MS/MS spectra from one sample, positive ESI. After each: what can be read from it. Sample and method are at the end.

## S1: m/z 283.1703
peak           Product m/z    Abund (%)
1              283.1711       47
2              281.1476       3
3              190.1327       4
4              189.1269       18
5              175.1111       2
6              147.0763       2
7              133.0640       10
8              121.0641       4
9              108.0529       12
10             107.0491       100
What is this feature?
Ion formula C19H23O2+; adduct and structure open. (p = 1.00). tR 3.6 min.
Peak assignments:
  m/z 283.1711 precursor
  m/z 189.1269 C13H17O+ (loss of C6H6O)
  m/z 133.0640 C9H9O+ (loss of C10H14O)
  m/z 107.0491 C7H7O+ (loss of C12H16O)
Ranked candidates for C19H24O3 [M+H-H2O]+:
  Centrolobol, Oc1ccc(CCCCC(O)CCc2ccc(O)cc2)cc1, p=0.10
  none of these, p=0.90

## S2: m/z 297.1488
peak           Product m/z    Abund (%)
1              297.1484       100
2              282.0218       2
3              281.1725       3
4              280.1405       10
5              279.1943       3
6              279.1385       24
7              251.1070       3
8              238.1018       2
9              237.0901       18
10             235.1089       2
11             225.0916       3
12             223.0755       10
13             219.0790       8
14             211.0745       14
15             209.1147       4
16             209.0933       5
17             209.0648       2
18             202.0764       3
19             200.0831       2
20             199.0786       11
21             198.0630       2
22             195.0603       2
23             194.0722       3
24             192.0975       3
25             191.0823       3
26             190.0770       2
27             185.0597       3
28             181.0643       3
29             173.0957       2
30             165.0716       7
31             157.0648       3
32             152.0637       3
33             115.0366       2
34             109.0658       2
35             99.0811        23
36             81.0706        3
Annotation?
C19H21O3+; most likely C19H20O3 as [M+H]+. No structure assigned. (p = 0.91). tR 3.6 min.
Peak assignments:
  m/z 297.1484 precursor
  m/z 279.1385 C19H19O2+ (loss of H2O)
  m/z 251.1070 C17H15O2+ (loss of C2H6O)
  m/z 237.0901 C16H13O2+ (loss of C3H8O)
  m/z 225.0916 C15H13O2+ (loss of C4H8O)
  m/z 223.0755 C15H11O2+ (loss of C4H10O)
  m/z 219.0790 C16H11O+ (loss of C3H10O2)
  m/z 211.0745 C14H11O2+ (loss of C5H10O)
  m/z 202.0764 C16H10+•
  m/z 194.0722 C14H10O+•
  m/z 185.0597 C12H9O2+ (loss of C7H12O)
  m/z 181.0643 C13H9O+ (loss of C6H12O2)
  m/z 173.0957 C12H13O+ (loss of C7H8O2)
  m/z 157.0648 C11H9O+ (loss of C8H12O2)
  m/z 99.0811 C6H11O+ (loss of C13H10O2)
  m/z 81.0706 C6H9+

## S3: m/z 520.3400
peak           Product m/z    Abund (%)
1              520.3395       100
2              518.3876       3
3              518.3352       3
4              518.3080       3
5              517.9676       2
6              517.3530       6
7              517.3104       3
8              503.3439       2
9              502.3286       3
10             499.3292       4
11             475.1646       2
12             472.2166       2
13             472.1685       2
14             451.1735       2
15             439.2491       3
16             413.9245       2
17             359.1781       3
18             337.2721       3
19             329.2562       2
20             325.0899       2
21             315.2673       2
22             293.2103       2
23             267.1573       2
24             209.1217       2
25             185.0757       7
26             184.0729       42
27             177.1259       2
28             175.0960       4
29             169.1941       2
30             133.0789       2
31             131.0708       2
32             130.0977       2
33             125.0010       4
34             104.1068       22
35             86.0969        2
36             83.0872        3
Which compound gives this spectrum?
[M+H]+ of LPC 18:2, C26H50NO7P (rule-based lipid annotation). tR 5.8 min.
Peak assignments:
  m/z 520.3395 precursor
  m/z 502.3286 C26H49NO6P+ (loss of H2O)
  m/z 337.2721 C21H37O3+ (loss of C5H14NO4P)
  m/z 293.2103 C18H29O3+
  m/z 184.0729 C5H15NO4P+
  m/z 175.0960 C8H15O4+
  m/z 169.1941 C12H25+
  m/z 131.0708 C6H11O3+
  m/z 104.1068 C5H14NO+
  m/z 86.0969 C5H12N+

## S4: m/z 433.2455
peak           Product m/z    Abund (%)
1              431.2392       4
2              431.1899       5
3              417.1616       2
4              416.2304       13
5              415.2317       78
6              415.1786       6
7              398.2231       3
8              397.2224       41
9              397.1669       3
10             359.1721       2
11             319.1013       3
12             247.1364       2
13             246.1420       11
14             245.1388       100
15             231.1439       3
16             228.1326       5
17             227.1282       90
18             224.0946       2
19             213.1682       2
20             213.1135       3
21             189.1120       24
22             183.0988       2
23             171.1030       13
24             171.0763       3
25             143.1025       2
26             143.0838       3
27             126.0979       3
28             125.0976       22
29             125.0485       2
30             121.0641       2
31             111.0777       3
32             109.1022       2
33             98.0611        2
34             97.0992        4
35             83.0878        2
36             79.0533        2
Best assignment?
Ion formula probably C21H37O9+. tR 4.2 min.
Peak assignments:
  m/z 415.2317 C21H35O8+ (loss of H2O)
  m/z 397.2224 C21H33O7+ (loss of 2 H2O)
  m/z 245.1388 C12H21O5+ (loss of C9H16O4)
  m/z 227.1282 C12H19O4+
  m/z 189.1120 C9H17O4+

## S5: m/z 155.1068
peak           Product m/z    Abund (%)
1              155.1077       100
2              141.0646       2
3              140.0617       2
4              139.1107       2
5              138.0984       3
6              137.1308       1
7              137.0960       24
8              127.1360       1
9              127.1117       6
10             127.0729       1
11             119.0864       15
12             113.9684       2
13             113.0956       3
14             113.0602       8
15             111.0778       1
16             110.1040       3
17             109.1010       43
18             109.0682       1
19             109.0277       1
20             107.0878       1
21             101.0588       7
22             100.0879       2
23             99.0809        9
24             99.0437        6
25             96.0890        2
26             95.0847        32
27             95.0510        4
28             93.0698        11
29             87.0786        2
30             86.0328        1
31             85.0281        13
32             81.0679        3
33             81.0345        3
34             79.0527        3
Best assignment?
C9H15O2+; most likely C9H14O2 as [M+H]+. No structure assigned. (p = 0.91). tR 3.4 min.
Peak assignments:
  m/z 155.1077 precursor
  m/z 137.0960 C9H13O+ (loss of H2O)
  m/z 127.1117 C8H15O+ (loss of CO)
  m/z 113.0956 C7H13O+ (loss of C2H2O)
  m/z 113.0602 C6H9O2+ (loss of C3H6)
  m/z 109.1010 C8H13+ (loss of CH2O2)
  m/z 101.0588 C5H9O2+ (loss of C4H6)
  m/z 99.0809 C6H11O+ (loss of C3H4O)
  m/z 99.0437 C5H7O2+ (loss of C4H8)
  m/z 95.0847 C7H11+ (loss of C2H4O2)
  m/z 93.0698 C7H9+ (loss of C2H6O2)
  m/z 85.0281 C4H5O2+ (loss of C5H10)
Ranked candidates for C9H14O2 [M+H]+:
  5-pent-1-enyloxolan-2-one, CCCC=CC1CCC(=O)O1, p=0.14
  5-(3-methylbut-1-enyl)oxolan-2-one, CC(C)C=CC1CCC(=O)O1, p=0.04
  none of these, p=0.82

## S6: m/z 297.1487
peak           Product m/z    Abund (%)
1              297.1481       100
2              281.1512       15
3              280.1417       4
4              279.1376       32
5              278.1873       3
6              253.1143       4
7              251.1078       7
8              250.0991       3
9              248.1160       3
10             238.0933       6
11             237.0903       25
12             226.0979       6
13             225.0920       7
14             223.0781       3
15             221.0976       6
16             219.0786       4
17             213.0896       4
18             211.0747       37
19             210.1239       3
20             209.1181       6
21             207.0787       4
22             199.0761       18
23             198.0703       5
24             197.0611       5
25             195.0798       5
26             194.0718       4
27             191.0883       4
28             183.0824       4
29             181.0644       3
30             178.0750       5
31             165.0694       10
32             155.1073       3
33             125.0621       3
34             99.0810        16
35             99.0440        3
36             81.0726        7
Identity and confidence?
C19H21O3+; most likely C19H20O3 as [M+H]+. No structure assigned. (p = 0.90). tR 3.6 min.
Peak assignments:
  m/z 297.1481 precursor
  m/z 279.1376 C19H19O2+ (loss of H2O)
  m/z 237.0903 C16H13O2+ (loss of C3H8O)
  m/z 226.0979 C15H14O2+•
  m/z 213.0896 C14H13O2+ (loss of C5H8O)
  m/z 211.0747 C14H11O2+ (loss of C5H10O)
  m/z 195.0798 C14H11O+ (loss of C5H10O2)
  m/z 194.0718 C14H10O+•
  m/z 181.0644 C13H9O+ (loss of C6H12O2)
  m/z 165.0694 C13H9+ (loss of C6H12O3)
  m/z 155.1073 C9H15O2+ (loss of C10H6O)
  m/z 99.0810 C6H11O+ (loss of C13H10O2)
  m/z 99.0440 C5H7O2+ (loss of C14H14O)

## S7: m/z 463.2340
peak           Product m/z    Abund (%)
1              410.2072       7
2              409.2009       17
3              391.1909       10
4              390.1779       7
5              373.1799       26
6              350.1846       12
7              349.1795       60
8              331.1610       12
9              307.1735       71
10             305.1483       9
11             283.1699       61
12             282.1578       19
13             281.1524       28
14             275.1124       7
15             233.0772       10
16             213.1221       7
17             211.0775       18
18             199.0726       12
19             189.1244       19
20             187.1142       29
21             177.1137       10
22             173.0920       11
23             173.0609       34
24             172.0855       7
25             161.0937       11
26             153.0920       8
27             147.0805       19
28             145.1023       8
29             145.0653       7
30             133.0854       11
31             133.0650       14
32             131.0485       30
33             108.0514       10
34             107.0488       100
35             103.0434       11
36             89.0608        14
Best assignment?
C25H35O8+; most likely C25H34O8 as [M+H]+. No structure assigned. (p = 0.94). tR 3.5 min.
Peak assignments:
  m/z 409.2009 C25H29O5+ (loss of 3 H2O)
  m/z 391.1909 C25H27O4+ (loss of H8O4)
  m/z 373.1799 C25H25O3+ (loss of H10O5)
  m/z 349.1795 C23H25O3+ (loss of C2H10O5)
  m/z 307.1735 C14H27O7+ (loss of C11H8O)
  m/z 283.1699 C19H23O2+ (loss of C6H12O6)
  m/z 281.1524 C19H21O2+ (loss of C6H14O6)
  m/z 275.1124 C12H19O7+ (loss of C13H16O)
  m/z 147.0805 C10H11O+
  m/z 145.0653 C10H9O+
  m/z 133.0854 C6H13O3+
  m/z 133.0650 C9H9O+
  m/z 131.0485 C9H7O+
  m/z 107.0488 C7H7O+
Ranked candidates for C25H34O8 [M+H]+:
  OCC1OC(OC(CCCCc2ccc(O)cc2)CCc2ccc(O)cc2)C(O)C(O)C1O, p=0.10
  none of these, p=0.90

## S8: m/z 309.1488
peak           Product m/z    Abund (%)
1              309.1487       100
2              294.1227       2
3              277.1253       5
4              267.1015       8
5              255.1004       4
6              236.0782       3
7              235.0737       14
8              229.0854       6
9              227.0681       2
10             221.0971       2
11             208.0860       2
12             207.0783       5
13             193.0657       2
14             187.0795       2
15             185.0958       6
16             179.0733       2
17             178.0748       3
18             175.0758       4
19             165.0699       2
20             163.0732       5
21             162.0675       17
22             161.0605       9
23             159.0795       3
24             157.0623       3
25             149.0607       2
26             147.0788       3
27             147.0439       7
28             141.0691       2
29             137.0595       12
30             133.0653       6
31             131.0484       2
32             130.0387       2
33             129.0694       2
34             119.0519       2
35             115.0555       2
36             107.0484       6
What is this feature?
Ion formula C20H21O3+; adduct and structure open. (p = 0.98). tR 4.6 min.
Peak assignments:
  m/z 309.1487 precursor
  m/z 267.1015 C17H15O3+ (loss of C3H6)
  m/z 255.1004 C16H15O3+ (loss of C4H6)
  m/z 229.0854 C14H13O3+ (loss of C6H8)
  m/z 185.0958 C13H13O+ (loss of C7H8O2)
  m/z 175.0758 C11H11O2+ (loss of C9H10O)
  m/z 165.0699 C13H9+ (loss of C7H12O3)
  m/z 162.0675 C10H10O2+•
  m/z 159.0795 C11H11O+ (loss of C9H10O2)
  m/z 147.0439 C9H7O2+ (loss of C11H14O)
  m/z 141.0691 C11H9+ (loss of C9H12O3)
  m/z 137.0595 C8H9O2+ (loss of C12H12O)
  m/z 133.0653 C9H9O+ (loss of C11H12O2)
  m/z 131.0484 C9H7O+ (loss of C11H14O2)
  m/z 129.0694 C10H9+ (loss of C10H12O3)
  m/z 107.0484 C7H7O+

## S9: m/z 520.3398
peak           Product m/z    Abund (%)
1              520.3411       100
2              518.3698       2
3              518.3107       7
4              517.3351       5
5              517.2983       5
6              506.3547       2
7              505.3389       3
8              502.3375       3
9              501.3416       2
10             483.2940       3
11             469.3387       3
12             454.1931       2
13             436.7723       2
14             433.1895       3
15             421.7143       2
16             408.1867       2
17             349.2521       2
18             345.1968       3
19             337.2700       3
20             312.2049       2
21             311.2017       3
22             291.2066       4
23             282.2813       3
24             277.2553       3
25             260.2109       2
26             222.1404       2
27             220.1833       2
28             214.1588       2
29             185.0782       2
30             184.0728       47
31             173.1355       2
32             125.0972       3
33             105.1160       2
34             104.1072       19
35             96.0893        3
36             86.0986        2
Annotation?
Level 3: LPC 18:2 | C26H50NO7P | [M+H]+. The chain is known only by its carbons and double bonds. tR 5.8 min.
Peak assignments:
  m/z 520.3411 precursor
  m/z 291.2066 C15H32O3P+
  m/z 214.1588 C15H20N+
  m/z 184.0728 C5H15NO4P+
  m/z 104.1072 C5H14NO+

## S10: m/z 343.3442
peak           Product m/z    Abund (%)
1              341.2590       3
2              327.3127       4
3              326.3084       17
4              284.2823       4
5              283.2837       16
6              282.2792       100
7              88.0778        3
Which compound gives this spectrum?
No annotation. tR 5.8 min.

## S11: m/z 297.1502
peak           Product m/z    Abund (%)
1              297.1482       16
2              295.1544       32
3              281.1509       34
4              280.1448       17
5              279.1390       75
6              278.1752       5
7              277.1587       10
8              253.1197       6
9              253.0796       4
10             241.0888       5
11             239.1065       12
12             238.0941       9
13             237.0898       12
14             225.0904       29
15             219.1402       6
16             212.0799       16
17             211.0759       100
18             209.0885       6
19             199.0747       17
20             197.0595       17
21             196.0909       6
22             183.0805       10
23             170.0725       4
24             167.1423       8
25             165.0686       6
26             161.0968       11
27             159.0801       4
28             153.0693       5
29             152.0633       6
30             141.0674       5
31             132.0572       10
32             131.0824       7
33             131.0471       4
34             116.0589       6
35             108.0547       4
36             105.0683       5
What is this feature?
C19H21O3+; most likely C19H20O3 as [M+H]+. No structure assigned. (p = 0.91). tR 3.3 min.
Peak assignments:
  m/z 297.1482 precursor
  m/z 239.1065 C16H15O2+ (loss of C3H6O)
  m/z 237.0898 C16H13O2+ (loss of C3H8O)
  m/z 225.0904 C15H13O2+ (loss of C4H8O)
  m/z 211.0759 C14H11O2+ (loss of C5H10O)
  m/z 199.0747 C13H11O2+ (loss of C6H10O)
  m/z 197.0595 C13H9O2+ (loss of C6H12O)
  m/z 183.0805 C13H11O+ (loss of C6H10O2)
  m/z 165.0686 C13H9+ (loss of C6H12O3)
  m/z 159.0801 C11H11O+ (loss of C8H10O2)
  m/z 153.0693 C12H9+ (loss of C7H12O3)
Ranked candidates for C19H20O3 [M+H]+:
  Acerogenin L, O=C1CCCCc2ccc(cc2)Oc2cc(ccc2O)CC1, p=0.11
  Oc1ccc2cc1Oc1ccc(cc1)CCC(O)CCC=C2 (in silico), p=0.05
  none of these, p=0.84

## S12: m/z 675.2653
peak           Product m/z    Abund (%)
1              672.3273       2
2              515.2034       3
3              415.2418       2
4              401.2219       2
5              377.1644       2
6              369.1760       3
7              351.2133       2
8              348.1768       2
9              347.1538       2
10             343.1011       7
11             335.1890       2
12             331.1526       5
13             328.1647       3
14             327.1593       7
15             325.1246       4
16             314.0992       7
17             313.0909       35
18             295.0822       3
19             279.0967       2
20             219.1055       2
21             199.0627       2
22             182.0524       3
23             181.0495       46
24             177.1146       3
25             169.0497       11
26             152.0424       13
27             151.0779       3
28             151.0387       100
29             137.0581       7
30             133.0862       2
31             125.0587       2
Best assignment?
Ion formula C34H43O14+; adduct and structure open. (p = 0.99). tR 3.4 min.
Peak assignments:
  m/z 343.1011 C15H19O9+
  m/z 331.1526 C19H23O5+
  m/z 327.1593 C20H23O4+
  m/z 313.0909 C14H17O8+
  m/z 181.0495 C9H9O4+
  m/z 169.0497 C8H9O4+
  m/z 151.0387 C8H7O3+

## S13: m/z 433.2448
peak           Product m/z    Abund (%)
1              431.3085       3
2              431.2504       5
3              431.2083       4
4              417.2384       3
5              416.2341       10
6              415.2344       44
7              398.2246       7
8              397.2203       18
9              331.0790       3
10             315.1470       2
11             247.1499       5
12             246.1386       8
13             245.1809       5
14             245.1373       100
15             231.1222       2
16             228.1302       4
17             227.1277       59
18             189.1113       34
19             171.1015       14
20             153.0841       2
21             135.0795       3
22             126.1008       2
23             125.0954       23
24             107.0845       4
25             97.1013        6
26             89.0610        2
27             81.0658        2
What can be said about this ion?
Ion formula probably C21H37O9+. tR 4.1 min.
Peak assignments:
  m/z 397.2203 C21H33O7+ (loss of 2 H2O)
  m/z 245.1373 C12H21O5+ (loss of C9H16O4)
  m/z 227.1277 C12H19O4+
  m/z 189.1113 C9H17O4+
  m/z 171.1015 C9H15O3+
  m/z 125.0954 C8H13O+
  m/z 107.0845 C8H11+
  m/z 97.1013 C7H13+

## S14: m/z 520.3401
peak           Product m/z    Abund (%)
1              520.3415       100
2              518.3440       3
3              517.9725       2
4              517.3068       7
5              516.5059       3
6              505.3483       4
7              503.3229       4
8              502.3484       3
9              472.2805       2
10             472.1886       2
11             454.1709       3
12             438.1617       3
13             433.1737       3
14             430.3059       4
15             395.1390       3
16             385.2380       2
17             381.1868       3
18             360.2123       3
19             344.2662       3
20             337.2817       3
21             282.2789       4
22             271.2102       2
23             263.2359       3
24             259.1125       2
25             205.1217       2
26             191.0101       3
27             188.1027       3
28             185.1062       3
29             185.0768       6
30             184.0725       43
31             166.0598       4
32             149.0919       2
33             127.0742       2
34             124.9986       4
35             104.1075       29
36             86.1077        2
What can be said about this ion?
Fragments are those of a lysophosphatidylcholine. Mass fits LPC 18:2, C26H50NO7P, as [M+H]+. tR 5.8 min.
Peak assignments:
  m/z 520.3415 precursor
  m/z 472.2805 C24H43NO6P+ (loss of C2H8O)
  m/z 430.3059 C23H45NO4P+ (loss of C3H6O3)
  m/z 360.2123 C14H35NO7P+ (loss of C12H16)
  m/z 282.2789 C18H36NO+
  m/z 263.2359 C18H31O+
  m/z 205.1217 C13H17O2+
  m/z 191.0101 C6H8O5P+
  m/z 184.0725 C5H15NO4P+
  m/z 127.0742 C7H11O2+
  m/z 124.9986 C2H6O4P+
  m/z 104.1075 C5H14NO+

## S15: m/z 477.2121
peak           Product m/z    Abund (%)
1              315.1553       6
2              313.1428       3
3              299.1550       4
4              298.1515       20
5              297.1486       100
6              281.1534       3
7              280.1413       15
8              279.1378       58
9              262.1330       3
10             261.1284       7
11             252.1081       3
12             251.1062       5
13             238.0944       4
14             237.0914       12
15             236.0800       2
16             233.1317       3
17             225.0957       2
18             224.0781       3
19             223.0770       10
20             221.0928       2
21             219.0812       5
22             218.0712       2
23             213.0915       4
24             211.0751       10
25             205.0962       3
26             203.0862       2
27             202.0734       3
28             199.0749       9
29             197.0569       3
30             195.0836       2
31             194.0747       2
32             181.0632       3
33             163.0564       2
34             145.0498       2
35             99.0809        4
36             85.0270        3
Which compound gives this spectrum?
C25H33O9+; most likely C25H32O9 as [M+H]+. No structure assigned. (p = 0.97). tR 3.2 min.
Peak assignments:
  m/z 297.1486 C19H21O3+ (loss of C6H12O6)
  m/z 279.1378 C19H19O2+ (loss of C6H14O7)
  m/z 251.1062 C17H15O2+
  m/z 237.0914 C16H13O2+
  m/z 211.0751 C14H11O2+
  m/z 199.0749 C13H11O2+
  m/z 99.0809 C6H11O+

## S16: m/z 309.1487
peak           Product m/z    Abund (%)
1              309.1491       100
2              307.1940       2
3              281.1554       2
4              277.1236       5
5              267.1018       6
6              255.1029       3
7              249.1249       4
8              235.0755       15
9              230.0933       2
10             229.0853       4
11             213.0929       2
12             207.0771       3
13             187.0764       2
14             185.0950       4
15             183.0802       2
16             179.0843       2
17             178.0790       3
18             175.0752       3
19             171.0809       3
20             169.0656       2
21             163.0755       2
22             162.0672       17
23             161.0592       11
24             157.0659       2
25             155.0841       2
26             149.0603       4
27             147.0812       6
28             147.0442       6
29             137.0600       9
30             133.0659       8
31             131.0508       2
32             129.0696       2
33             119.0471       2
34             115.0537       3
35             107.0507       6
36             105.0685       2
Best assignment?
Ion formula C20H21O3+; adduct and structure open. (p = 0.98). tR 4.6 min.
Peak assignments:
  m/z 309.1491 precursor
  m/z 267.1018 C17H15O3+ (loss of C3H6)
  m/z 235.0755 C16H11O2+ (loss of C4H10O)
  m/z 230.0933 C14H14O3+•
  m/z 229.0853 C14H13O3+ (loss of C6H8)
  m/z 185.0950 C13H13O+ (loss of C7H8O2)
  m/z 183.0802 C13H11O+ (loss of C7H10O2)
  m/z 179.0843 C14H11+ (loss of C6H10O3)
  m/z 175.0752 C11H11O2+ (loss of C9H10O)
  m/z 171.0809 C12H11O+ (loss of C8H10O2)
  m/z 163.0755 C10H11O2+ (loss of C10H10O)
  m/z 162.0672 C10H10O2+•
  m/z 161.0592 C10H9O2+ (loss of C10H12O)
  m/z 149.0603 C9H9O2+ (loss of C11H12O)
  m/z 147.0812 C10H11O+ (loss of C10H10O2)
  m/z 147.0442 C9H7O2+ (loss of C11H14O)
  m/z 137.0600 C8H9O2+ (loss of C12H12O)
  m/z 129.0696 C10H9+ (loss of C10H12O3)
  m/z 115.0537 C9H7+ (loss of C11H14O3)

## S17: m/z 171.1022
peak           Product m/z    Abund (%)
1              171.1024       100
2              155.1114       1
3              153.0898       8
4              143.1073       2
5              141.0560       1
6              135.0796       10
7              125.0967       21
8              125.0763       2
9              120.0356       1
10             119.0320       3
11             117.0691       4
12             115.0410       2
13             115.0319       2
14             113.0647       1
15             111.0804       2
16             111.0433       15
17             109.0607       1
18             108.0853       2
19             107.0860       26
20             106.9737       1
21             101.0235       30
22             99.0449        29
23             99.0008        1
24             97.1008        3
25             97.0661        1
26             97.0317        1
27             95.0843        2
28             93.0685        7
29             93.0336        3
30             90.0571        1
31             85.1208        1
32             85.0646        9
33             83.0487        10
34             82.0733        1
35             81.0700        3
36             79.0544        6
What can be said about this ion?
C9H15O3+; most likely C9H14O3 as [M+H]+. No structure assigned. (p = 0.95). tR 3.9 min.
Peak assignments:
  m/z 171.1024 precursor
  m/z 153.0898 C9H13O2+ (loss of H2O)
  m/z 143.1073 C8H15O2+ (loss of CO)
  m/z 135.0796 C9H11O+ (loss of 2 H2O)
  m/z 125.0967 C8H13O+ (loss of CH2O2)
  m/z 117.0691 C9H9+ (loss of 3 H2O)
  m/z 111.0804 C7H11O+ (loss of C2H4O2)
  m/z 111.0433 C6H7O2+ (loss of C3H8O)
  m/z 107.0860 C8H11+ (loss of CH2O2 + H2O)
  m/z 101.0235 C4H5O3+ (loss of C5H10)
  m/z 99.0449 C5H7O2+ (loss of C4H8O)
  m/z 97.1008 C7H13+ (loss of C2H2O3)
  m/z 93.0336 C6H5O+ (loss of C3H10O2)
  m/z 85.0646 C5H9O+ (loss of C4H6O2)
  m/z 83.0487 C5H7O+ (loss of C4H8O2)
  m/z 81.0700 C6H9+ (loss of C3H6O3)
  m/z 79.0544 C6H7+ (loss of C3H8O3)

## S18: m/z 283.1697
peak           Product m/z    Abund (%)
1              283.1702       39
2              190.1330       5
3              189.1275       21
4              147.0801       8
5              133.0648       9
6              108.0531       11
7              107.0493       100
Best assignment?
Ion formula C19H23O2+; adduct and structure open. (p = 1.00). tR 4.2 min.
Peak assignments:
  m/z 283.1702 precursor
  m/z 189.1275 C13H17O+ (loss of C6H6O)
  m/z 147.0801 C10H11O+ (loss of C9H12O)
  m/z 133.0648 C9H9O+ (loss of C10H14O)
  m/z 107.0493 C7H7O+ (loss of C12H16O)
Ranked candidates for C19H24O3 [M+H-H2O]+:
  Centrolobol, Oc1ccc(CCCCC(O)CCc2ccc(O)cc2)cc1, p=0.10
  none of these, p=0.90
